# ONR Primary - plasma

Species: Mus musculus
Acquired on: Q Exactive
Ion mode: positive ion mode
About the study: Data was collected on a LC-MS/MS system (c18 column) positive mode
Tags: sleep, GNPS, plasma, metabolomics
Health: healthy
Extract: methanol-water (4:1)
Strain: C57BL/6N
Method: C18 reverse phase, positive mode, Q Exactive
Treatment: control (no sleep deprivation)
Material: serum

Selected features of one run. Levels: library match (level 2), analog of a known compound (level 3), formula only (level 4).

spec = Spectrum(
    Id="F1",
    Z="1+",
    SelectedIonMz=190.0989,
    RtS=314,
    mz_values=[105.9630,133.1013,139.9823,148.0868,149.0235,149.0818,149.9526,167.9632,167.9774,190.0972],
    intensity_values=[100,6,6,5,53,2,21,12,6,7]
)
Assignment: No annotation.

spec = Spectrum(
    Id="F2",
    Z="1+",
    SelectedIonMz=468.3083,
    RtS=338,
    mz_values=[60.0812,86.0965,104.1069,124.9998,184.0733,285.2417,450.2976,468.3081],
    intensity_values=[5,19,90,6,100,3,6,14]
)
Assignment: LPC 14:0, C22H46NO7P, [M+H]+; lysophosphatidylcholine by its class-specific fragments.
Assigned peaks: 468.3081 precursor; 450.2976 C22H45NO6P+ (loss of H2O); 184.0733 C5H15NO4P+; 124.9998 C2H6O4P+; 104.1069 C5H14NO+; 86.0965 C5H12N+; 60.0812 C3H10N+

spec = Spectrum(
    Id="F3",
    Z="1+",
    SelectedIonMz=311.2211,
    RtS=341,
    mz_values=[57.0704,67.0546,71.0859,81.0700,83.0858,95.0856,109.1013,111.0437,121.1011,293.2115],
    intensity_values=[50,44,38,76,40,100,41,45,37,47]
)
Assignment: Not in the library, but it fragments like FA 18:2;O offset by +13.9793 = +O -H2. Ion C18H31O4+, neutral C18H30O4. The link is tentative.
Assigned peaks: 293.2115 C18H29O3+ (loss of H2O); 121.1011 C9H13+ (loss of C9H18O4); 111.0437 C6H7O2+; 109.1013 C8H13+; 95.0856 C7H11+; 83.0858 C6H11+; 81.0700 C6H9+; 71.0859 C5H11+; 67.0546 C5H7+; 57.0704 C4H9+

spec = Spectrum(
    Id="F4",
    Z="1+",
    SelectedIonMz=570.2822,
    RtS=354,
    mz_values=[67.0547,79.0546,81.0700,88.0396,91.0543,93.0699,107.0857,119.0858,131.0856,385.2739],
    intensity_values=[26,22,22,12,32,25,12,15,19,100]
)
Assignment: [M+H]+ of C28H44NO9P. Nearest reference: LPS 22:6; the fit is partial.
Assigned peaks: 385.2739 C25H37O3+ (loss of C3H8NO6P); 131.0856 C10H11+; 119.0858 C9H11+; 107.0857 C8H11+; 93.0699 C7H9+; 91.0543 C7H7+

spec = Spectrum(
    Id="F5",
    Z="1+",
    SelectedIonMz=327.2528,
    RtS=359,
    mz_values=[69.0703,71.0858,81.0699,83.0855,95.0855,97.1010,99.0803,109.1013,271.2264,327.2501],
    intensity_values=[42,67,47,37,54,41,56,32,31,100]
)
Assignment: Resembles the [M+H-H2O]+ spectrum of MG 16:1 (m/z 311.2581); the precursor differs by +O. That gives C19H35O4+. The formula is firmer than the structure.
Assigned peaks: 327.2501 precursor; 109.1013 C8H13+; 99.0803 C6H11O+; 97.1010 C7H13+; 95.0855 C7H11+; 83.0855 C6H11+; 81.0699 C6H9+; 71.0858 C5H11+; 69.0703 C5H9+

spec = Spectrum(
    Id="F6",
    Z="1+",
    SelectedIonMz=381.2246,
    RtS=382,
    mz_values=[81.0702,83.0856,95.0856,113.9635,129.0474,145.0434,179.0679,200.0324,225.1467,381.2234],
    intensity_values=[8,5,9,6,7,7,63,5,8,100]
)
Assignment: Likely formula C19H34O6 ([M+Na]+, ion C19H34NaO6+).
Assigned peaks: 381.2234 precursor; 225.1467 C11H22NaO3+ (loss of C8H12O3); 179.0679 C8H12NaO3+; 95.0856 C7H11+; 83.0856 C6H11+; 81.0702 C6H9+

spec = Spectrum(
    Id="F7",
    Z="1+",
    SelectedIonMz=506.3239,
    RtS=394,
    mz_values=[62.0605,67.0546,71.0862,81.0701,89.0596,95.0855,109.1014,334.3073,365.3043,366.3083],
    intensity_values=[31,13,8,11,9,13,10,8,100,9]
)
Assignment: Fragments are those of a lysophosphatidylethanolamine. Mass fits LPE 20:2, C25H48NO7P, as [M+H]+.
Assigned peaks: 365.3043 C23H41O3+ (loss of C2H8NO4P); 109.1014 C8H13+; 95.0855 C7H11+; 81.0701 C6H9+; 71.0862 C5H11+; 67.0546 C5H7+; 62.0605 C2H8NO+

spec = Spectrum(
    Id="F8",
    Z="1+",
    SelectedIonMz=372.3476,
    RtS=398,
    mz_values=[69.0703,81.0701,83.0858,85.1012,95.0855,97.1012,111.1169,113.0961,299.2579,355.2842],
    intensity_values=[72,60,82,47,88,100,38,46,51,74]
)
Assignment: The ion is C22H46NO3+.
Assigned peaks: 299.2579 C18H35O3+ (loss of C4H11N); 113.0961 C7H13O+; 111.1169 C8H15+; 97.1012 C7H13+; 95.0855 C7H11+; 85.1012 C6H13+; 83.0858 C6H11+; 81.0701 C6H9+; 69.0703 C5H9+
